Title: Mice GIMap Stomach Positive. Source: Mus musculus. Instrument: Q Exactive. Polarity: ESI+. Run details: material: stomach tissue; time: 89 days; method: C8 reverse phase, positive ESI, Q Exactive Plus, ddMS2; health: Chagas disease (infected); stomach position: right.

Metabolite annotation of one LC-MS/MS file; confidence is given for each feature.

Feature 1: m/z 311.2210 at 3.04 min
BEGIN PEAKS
<293.2108, 1000> (C18H29O3+ (H2O lost))
<81.0698, 509> (C6H9+)
<67.0543, 449> (C5H7+)
<95.0854, 389> (C7H11+)
<156.0766, 363>
<108.0442, 302>
<55.0545, 290> (C4H7+)
<93.0698, 256> (C7H9+)
<156.0111, 241>
<125.0959, 235> (C8H13O+ (C10H18O3 lost))
<275.2003, 230> (C18H27O2+ (2 H2O lost))
<55.0181, 223> (C3H3O+)
<79.0542, 218> (C6H7+)
<69.0699, 192> (C5H9+)
<109.1011, 184> (C8H13+)
<107.0853, 182> (C8H11+)
<71.0855, 176> (C5H11+)
<91.0541, 163> (C7H7+)
<83.0854, 155> (C6H11+)
<97.1011, 135> (C7H13+)
<92.0494, 130>
<105.0697, 129> (C8H9+)
<121.1010, 125> (C9H13+ (C9H18O4 lost))
<279.2298, 119>
<57.0701, 108> (C4H9+)
<119.0854, 106> (C9H11+ (C9H20O4 lost))
<135.1167, 105> (C10H15+ (C8H16O4 lost))
<95.0490, 102> (C6H7O+)
END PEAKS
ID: Ion formula C18H31O4+; adduct and structure open. Estimated probability 1.00.

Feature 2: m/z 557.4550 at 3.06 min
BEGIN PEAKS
<557.4550, 1000> (C36H61O4+ precursor)
<81.0698, 440> (C6H9+)
<119.0854, 389> (C9H11+)
<67.0543, 379> (C5H7+)
<105.0697, 363> (C8H9+)
<95.0854, 316> (C7H11+)
<93.0697, 228> (C7H9+)
<55.0545, 219> (C4H7+)
<69.0699, 218> (C5H9+)
<91.0541, 216> (C7H7+)
<131.0853, 201> (C10H11+)
<145.1010, 183> (C11H13+)
<79.0541, 159> (C6H7+)
<133.1010, 157> (C10H13+)
<107.0853, 138> (C8H11+)
<109.1010, 135> (C8H13+)
<161.1322, 121> (C12H17+)
<117.0696, 113> (C9H9+)
<83.0854, 102> (C6H11+)
<521.4343, 101> (C36H57O2+ (2 H2O lost))
<147.1165, 97> (C11H15+)
<539.4456, 97> (C36H59O3+ (H2O lost))
<121.1010, 87> (C9H13+)
<175.1479, 85> (C13H19+)
<159.1165, 77> (C12H15+)
<173.1323, 74> (C13H17+)
<97.1011, 67> (C7H13+)
<187.1480, 66> (C14H19+)
END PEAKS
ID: Ion formula C36H61O4+; adduct and structure open. Likely class: Fatty Acyls. Estimated probability 1.00.

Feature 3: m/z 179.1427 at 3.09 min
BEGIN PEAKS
<179.1427, 1000> (C12H19O+ precursor)
<81.0698, 993> (C6H9+ (C6H10O lost))
<67.0543, 894> (C5H7+ (C7H12O lost))
<95.0854, 820> (C7H11+ (C5H8O lost))
<79.0542, 544> (C6H7+ (C6H12O lost))
<91.0541, 475> (C7H7+ (C5H12O lost))
<119.0854, 416> (C9H11+ (C3H8O lost))
<93.0698, 414> (C7H9+ (C5H10O lost))
<161.1322, 349> (C12H17+ (H2O lost))
<133.1010, 306> (C10H13+ (C2H6O lost))
<105.0698, 296> (C8H9+ (C4H10O lost))
<97.0647, 288> (C6H9O+ (C6H10 lost))
<83.0490, 258> (C5H7O+ (C7H12 lost))
<55.0545, 241> (C4H7+ (C8H12O lost))
<109.1011, 186> (C8H13+ (C4H6O lost))
<81.0334, 160>
<69.0699, 155> (C5H9+ (C7H10O lost))
<83.0854, 140> (C6H11+ (C6H8O lost))
<107.0854, 133> (C8H11+ (C4H8O lost))
<135.1166, 129> (C10H15+ (C2H4O lost))
<95.0490, 92> (C6H7O+ (C6H12 lost))
<113.0958, 87>
<111.0802, 85> (C7H11O+ (C5H8 lost))
<121.1010, 83> (C9H13+ (C3H6O lost))
<109.0647, 78> (C7H9O+ (C5H10 lost))
<123.0802, 66> (C8H11O+ (C4H8 lost))
<55.0181, 58> (C3H3O+ (C9H16 lost))
<123.1166, 54> (C9H15+ (C3H4O lost))
END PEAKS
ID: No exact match. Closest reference: FA 18:2 ([M+H-H2O]+ 263.2369), shifted by -84.0939 (-C6H12). (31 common, 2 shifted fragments) That gives C12H19O+.

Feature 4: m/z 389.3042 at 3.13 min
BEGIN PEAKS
<371.2943, 1000> (C25H39O2+ (H2O lost))
<81.0699, 400> (C6H9+)
<95.0855, 350> (C7H11+)
<107.0854, 290> (C8H11+)
<93.0698, 260> (C7H9+)
<121.1010, 243> (C9H13+)
<119.0854, 237> (C9H11+)
<109.1011, 233> (C8H13+)
<135.1167, 226> (C10H15+)
<105.0698, 223> (C8H9+)
<133.1011, 211> (C10H13+)
<339.2673, 199> (C24H35O+ (CH6O2 lost))
<147.1166, 199> (C11H15+)
<67.0543, 198> (C5H7+)
<161.1323, 153> (C12H17+)
<79.0542, 137> (C6H7+)
<215.1794, 133> (C16H23+ (C9H18O3 lost))
<145.1010, 126> (C11H13+)
<149.1324, 126> (C11H17+)
<91.0541, 125> (C7H7+)
<159.1167, 118> (C12H15+)
<321.2569, 114> (C24H33+ (CH8O3 lost))
<55.0545, 100> (C4H7+)
<175.1477, 99> (C13H19+)
<201.1635, 98> (C15H21+ (C10H20O3 lost))
<165.0910, 91> (C10H13O2+)
<173.1321, 82> (C13H17+)
<131.0853, 77> (C10H11+)
END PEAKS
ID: Ion formula C25H41O3+; adduct and structure open. Likely class: Steroids and steroid derivatives. Estimated probability 1.00.
Chance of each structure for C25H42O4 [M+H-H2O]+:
  Methyl Deoxycholate, COC(=O)CCC(C)C1CCC2C3CCC4CC(O)CCC4(C)C3CC(O)C12C 0.23
  COC1CCC2(C)C(CCC3C2CC(O)C2(C)C(C(C)CCC(=O)O)CCC32)C1 0.03
  none of these 0.74

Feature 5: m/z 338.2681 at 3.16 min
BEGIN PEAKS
<338.2704, 1000> (C20H36NO3+ precursor)
<81.0699, 508> (C6H9+)
<67.0543, 466> (C5H7+)
<95.0855, 431> (C7H11+)
<76.0393, 203> (C2H6NO2+)
<69.0700, 165> (C5H9+)
<109.1010, 148> (C8H13+)
<55.0546, 137> (C4H7+)
<296.2579, 130> (C18H34NO2+ (C2H2O lost))
<93.0698, 117> (C7H9+)
<60.0446, 117> (C2H6NO+)
<107.0854, 116> (C8H11+)
<79.0543, 108> (C6H7+)
<100.1120, 102> (C6H14N+)
<83.0856, 88> (C6H11+)
<166.1589, 86> (C11H20N+ (C9H16O3 lost))
<135.1164, 68> (C10H15+)
<121.1015, 68> (C9H13+)
<278.2471, 65> (C18H32NO+ (C2H4O2 lost))
<123.1168, 64> (C9H15+)
<320.2605, 63>
<91.0542, 62> (C7H7+)
<97.1013, 61> (C7H13+)
<57.0702, 57> (C4H9+)
<263.2386, 52>
<149.1325, 49> (C11H17+ (C9H19NO3 lost))
<119.0855, 45> (C9H11+)
<71.0856, 41> (C5H11+)
END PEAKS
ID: Tentative composition C20H36NO3+. Estimated probability 0.80.

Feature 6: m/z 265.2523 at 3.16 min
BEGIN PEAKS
<265.2516, 1000> (C18H33O+ precursor)
<69.0699, 559> (C5H9+ (C13H24O lost))
<81.0699, 556> (C6H9+ (C12H24O lost))
<95.0854, 542> (C7H11+ (C11H22O lost))
<247.2419, 425> (C18H31+ (H2O lost))
<55.0545, 407> (C4H7+)
<67.0543, 405> (C5H7+ (C13H26O lost))
<83.0855, 351> (C6H11+ (C12H22O lost))
<121.1011, 275> (C9H13+ (C9H20O lost))
<109.1011, 270> (C8H13+ (C10H20O lost))
<93.0698, 263> (C7H9+ (C11H24O lost))
<97.1012, 244> (C7H13+ (C11H20O lost))
<135.1168, 239> (C10H15+ (C8H18O lost))
<57.0701, 209> (C4H9+)
<79.0542, 197> (C6H7+ (C12H26O lost))
<107.0854, 194> (C8H11+ (C10H22O lost))
<149.1325, 136> (C11H17+ (C7H16O lost))
<123.1166, 122> (C9H15+ (C9H18O lost))
<71.0855, 103> (C5H11+ (C13H22O lost))
<97.0648, 103> (C6H9O+ (C12H24 lost))
<163.1476, 100> (C12H19+ (C6H14O lost))
<111.1169, 98> (C8H15+ (C10H18O lost))
<91.0541, 66> (C7H7+ (C11H26O lost))
<177.1638, 57> (C13H21+ (C5H12O lost))
<111.0805, 52> (C7H11O+ (C11H22 lost))
<85.0648, 50> (C5H9O+ (C13H24 lost))
<72.0808, 46>
<105.0700, 46>
END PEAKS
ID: Lipid FA 18:1 (C18H34O2, [M+H-H2O]+), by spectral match. Compound class: fatty acid.

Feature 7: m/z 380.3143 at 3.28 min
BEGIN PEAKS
<72.0808, 1000> (C4H10N+)
<118.0861, 536> (C5H12NO2+)
<184.0732, 232>
<264.2683, 123> (C18H34N+ (C5H8O3 lost))
<81.0698, 93> (C6H9+)
<55.0545, 86> (C4H7+)
<86.0963, 85> (C5H12N+)
<67.0543, 85> (C5H7+)
<95.0854, 82> (C7H11+)
<334.3103, 53> (C22H40NO+ (CH2O2 lost))
<124.9995, 43>
<57.0701, 33>
<93.0699, 30>
<109.1009, 30>
<82.0652, 28>
<79.0542, 27>
<69.0699, 26>
END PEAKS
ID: Ion C23H42NO3+, likely [M+H]+ of C23H41NO3; structure open. Likely class: Carboxylic acids and derivatives. Estimated probability 0.95.

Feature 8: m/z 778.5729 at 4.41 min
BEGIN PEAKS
<59.0493, 1000> (C3H7O+)
<184.0731, 582> (C5H15NO4P+)
<387.2884, 322> (C25H39O3+)
<67.0543, 271> (C5H7+)
<81.0698, 240> (C6H9+)
<57.0337, 234> (C3H5O+)
<91.0541, 230> (C7H7+)
<389.3040, 214> (C25H41O3+)
<86.0963, 180> (C5H12N+)
<93.0698, 168> (C7H9+)
<79.0542, 150> (C6H7+)
<117.0909, 147> (C6H13O2+)
<87.0439, 137> (C4H7O2+)
<95.0853, 118> (C7H11+)
<69.0698, 108> (C5H9+)
<124.9997, 107> (C2H6O4P+)
<115.0753, 102> (C6H11O2+)
<55.0544, 102> (C4H7+)
<57.0700, 98> (C4H9+)
<175.1322, 87> (C9H19O3+)
<185.0759, 47>
<390.2753, 44> (C20H41NO4P+)
<83.0852, 43> (C6H11+)
<105.0698, 42> (C8H9+)
<71.0855, 38>
<107.0852, 37>
<392.2896, 35>
<233.1743, 33>
END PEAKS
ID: The ion is best explained as C45H81NO7P+.

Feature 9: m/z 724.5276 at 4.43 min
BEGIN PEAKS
<361.2730, 1000> (C23H37O3+)
<59.0494, 868> (C3H7O+)
<67.0543, 473> (C5H7+)
<364.2605, 448> (C18H39NO4P+)
<81.0698, 409> (C6H9+)
<91.0542, 402> (C7H7+)
<79.0542, 392> (C6H7+)
<93.0698, 336> (C7H9+)
<95.0854, 306> (C7H11+)
<57.0338, 305> (C3H5O+)
<119.0854, 217> (C9H11+)
<69.0699, 214> (C5H9+)
<105.0698, 210> (C8H9+)
<55.0545, 198> (C4H7+)
<266.2843, 177> (C18H36N+)
<117.0910, 163> (C6H13O2+)
<292.2991, 149> (C20H38N+)
<107.0854, 145> (C8H11+)
<60.0446, 133> (C2H6NO+)
<83.0856, 130> (C6H11+)
<57.0702, 116> (C4H9+)
<87.0440, 108> (C4H7O2+)
<203.1791, 104> (C15H23+)
<121.1011, 103> (C9H13+)
<131.0855, 99> (C10H11+)
<133.1010, 97> (C10H13+)
<97.0647, 95> (C6H9O+)
<175.1326, 89> (C9H19O3+)
END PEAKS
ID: [M+H]+ of PE O-36:5, C41H74NO7P. Estimated probability 0.94.

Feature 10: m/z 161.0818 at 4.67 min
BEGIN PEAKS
<161.0820, 1000> (C8H9N4+ precursor)
<120.0555, 738> (C6H6N3+ (C2H3N lost))
<121.0634, 482> (C6H7N3+•)
<134.0712, 312> (C7H8N3+ (HCN lost))
<93.0446, 209> (C5H5N2+ (C3H4N2 lost))
<138.0661, 130>
<79.0291, 69> (C4H3N2+ (C4H6N2 lost))
<107.0602, 60>
<137.9800, 54>
<81.0446, 45> (C4H5N2+ (C4H4N2 lost))
<66.0339, 42>
<68.0494, 37>
<133.0759, 36>
<144.0557, 34>
<84.0443, 32>
<108.0559, 31>
<95.0603, 20> (C5H7N2+ (C3H2N2 lost))
<91.0540, 20>
<105.0700, 18>
<144.0806, 17>
<67.0289, 17>
<64.9271, 17>
<103.0541, 16>
<119.0605, 15> (C7H7N2+ (CH2N2 lost))
<56.0497, 15>
END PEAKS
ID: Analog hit: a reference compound | CCc1noc(C2CN=CNC2)n1 | [M+H-H2O]+ | delta -2.0157 | -H2. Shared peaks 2, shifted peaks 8. Ion formula C8H9N4+. The link is tentative.

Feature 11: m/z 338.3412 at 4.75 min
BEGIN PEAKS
<338.3411, 1000> (C22H44NO+ precursor)
<69.0699, 500> (C5H9+)
<81.0698, 389> (C6H9+)
<55.0544, 364> (C4H7+)
<67.0542, 348> (C5H7+)
<95.0853, 347> (C7H11+)
<83.0853, 327> (C6H11+)
<57.0700, 321> (C4H9+)
<321.3145, 310> (C22H41O+ (NH3 lost))
<71.0854, 219> (C5H11+)
<97.1011, 118> (C7H13+)
<93.0700, 109> (C7H9+)
<121.1009, 97> (C9H13+)
<107.0854, 89> (C8H11+)
<135.1164, 86> (C10H15+)
<109.1011, 75> (C8H13+)
<256.2623, 75> (C16H34NO+ (C6H10 lost))
<149.1321, 70> (C11H17+ (C11H27NO lost))
<79.0540, 67> (C6H7+)
<123.1157, 65> (C9H15+)
<256.7332, 63>
<119.0853, 59> (C9H11+)
<59.0492, 58> (C3H7O+)
<100.0755, 55> (C5H10NO+)
<111.1163, 54> (C8H15+)
<82.0737, 52>
<94.9659, 52>
<57.9116, 51>
END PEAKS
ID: [M+H]+ of FA 22:1 amide, C22H43NO. Estimated probability 0.94.

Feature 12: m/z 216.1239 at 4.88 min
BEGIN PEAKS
<216.1244, 1000> (C11H14N5+ precursor)
<175.0981, 255> (C9H11N4+ (C2H3N lost))
<134.0712, 164> (C7H8N3+ (C4H6N2 lost))
<148.0867, 124> (C8H10N3+ (C3H4N2 lost))
<193.0219, 115>
<189.1135, 110> (C10H13N4+ (HCN lost))
<198.1489, 109>
<70.0650, 101> (C4H8N+ (C7H6N4 lost))
<198.1127, 94>
<95.0601, 65> (C5H7N2+ (C6H7N3 lost))
<84.0439, 59>
<81.0450, 58> (C4H5N2+ (C7H9N3 lost))
<199.0982, 54> (C11H11N4+ (NH3 lost))
<130.9663, 49>
<176.1057, 47> (C9H12N4+•)
<107.0599, 47> (C6H7N2+ (C5H7N3 lost))
<136.0868, 47> (C7H10N3+ (C4H4N2 lost))
<72.0807, 46> (C4H10N+ (C7H4N4 lost))
<193.0389, 46>
<121.9658, 45>
<93.0447, 45> (C5H5N2+ (C6H9N3 lost))
<174.1028, 43> (C10H12N3+ (CH2N2 lost))
<84.0803, 41> (C5H10N+ (C6H4N4 lost))
<126.0908, 41>
<109.0759, 39> (C6H9N2+ (C5H5N3 lost))
<97.0759, 37> (C5H9N2+ (C6H5N3 lost))
<91.0540, 35> (C7H7+ (C4H7N5 lost))
<110.0712, 34> (C5H8N3+ (C6H6N2 lost))
END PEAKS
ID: Ion formula C11H14N5+; adduct and structure open. Estimated probability 0.93.

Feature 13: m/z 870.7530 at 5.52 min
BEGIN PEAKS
<81.0698, 1000> (C6H9+)
<67.0543, 955> (C5H7+)
<575.5022, 845> (C37H67O4+)
<573.4866, 810> (C37H65O4+)
<597.4868, 802> (C39H65O4+)
<95.0854, 762> (C7H11+)
<93.0698, 509> (C7H9+)
<79.0542, 484> (C6H7+)
<91.0541, 300> (C7H7+)
<109.1011, 270> (C8H13+)
<69.0699, 267> (C5H9+)
<184.0730, 239>
<107.0854, 227> (C8H11+)
<121.1010, 206> (C9H13+)
<261.2208, 182> (C18H29O+)
<105.0698, 177> (C8H9+)
<83.0854, 177> (C6H11+)
<71.0855, 176> (C5H11+)
<119.0855, 138> (C9H11+)
<135.1167, 127> (C10H15+)
<123.1167, 101> (C9H15+)
<85.1011, 99> (C6H13+)
<599.5031, 93> (C39H67O4+)
<133.1010, 89> (C10H13+)
<147.1167, 87> (C11H15+)
<97.1013, 84> (C7H13+)
<131.0856, 74> (C10H11+)
<86.0962, 72>
END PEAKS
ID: [M+NH4]+ of TG 52:5, C55H96O6 (rule-based lipid annotation). Only the total of carbons and double bonds is known.

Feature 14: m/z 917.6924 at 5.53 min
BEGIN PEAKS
<81.0698, 1000> (C6H9+)
<95.0855, 886> (C7H11+)
<67.0543, 831> (C5H7+)
<93.0697, 409> (C7H9+)
<79.0541, 377> (C6H7+)
<317.2098, 374>
<69.0699, 314> (C5H9+)
<109.1011, 281> (C8H13+)
<107.0855, 246> (C8H11+)
<83.0855, 228> (C6H11+)
<637.4774, 214>
<71.0857, 135>
<91.0543, 129> (C7H7+)
<121.1011, 124> (C9H13+)
<604.5360, 120>
<97.1014, 99> (C7H13+)
<617.5143, 82>
<105.0701, 72> (C8H9+)
<602.5334, 70>
<184.0735, 69>
<133.1015, 67> (C10H13+)
<179.1440, 63>
<129.8281, 61>
<180.8332, 60>
<404.3028, 60>
<119.0856, 56> (C9H11+)
<263.7437, 54>
END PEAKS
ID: Level 3: C51H96O13 | [M+H]+ | CC(C)=CCCC(C)(O)CCCC(C)(O)CCCC(C)(O)CCCC(C)(O)CCCC(C)(O)CCCC(C)(O)C(O)CCC(C)=CCCC(C)=CCOC1OC(CO)C(O)C(O)C1O or isomer. (Lipids and lipid-like molecules / Prenol lipids)

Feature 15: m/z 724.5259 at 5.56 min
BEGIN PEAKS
<361.2732, 1000> (C23H37O3+)
<67.0543, 441> (C5H7+)
<91.0541, 401> (C7H7+)
<364.2603, 381> (C18H39NO4P+)
<81.0698, 361> (C6H9+)
<93.0698, 337> (C7H9+)
<95.0854, 330> (C7H11+)
<79.0542, 297> (C6H7+)
<105.0698, 224> (C8H9+)
<55.0545, 199> (C4H7+)
<69.0699, 184> (C5H9+)
<266.2838, 169> (C18H36N+)
<119.0854, 156> (C9H11+)
<121.1009, 132> (C9H13+)
<107.0853, 125> (C8H11+)
<60.0446, 108> (C2H6NO+)
<292.2998, 107> (C20H38N+)
<83.0853, 101> (C6H11+)
<133.1011, 101> (C10H13+)
<117.0700, 100> (C9H9+)
<57.0701, 87> (C4H9+)
<131.0851, 85> (C10H11+)
<109.1010, 83> (C8H13+)
<69.0335, 79> (C4H5O+)
<57.0336, 75> (C3H5O+)
<97.0647, 75> (C6H9O+)
<97.1011, 74> (C7H13+)
<203.1795, 70> (C15H23+)
END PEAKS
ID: [M+H]+ of PE O-36:5, C41H74NO7P. Estimated probability 0.97.
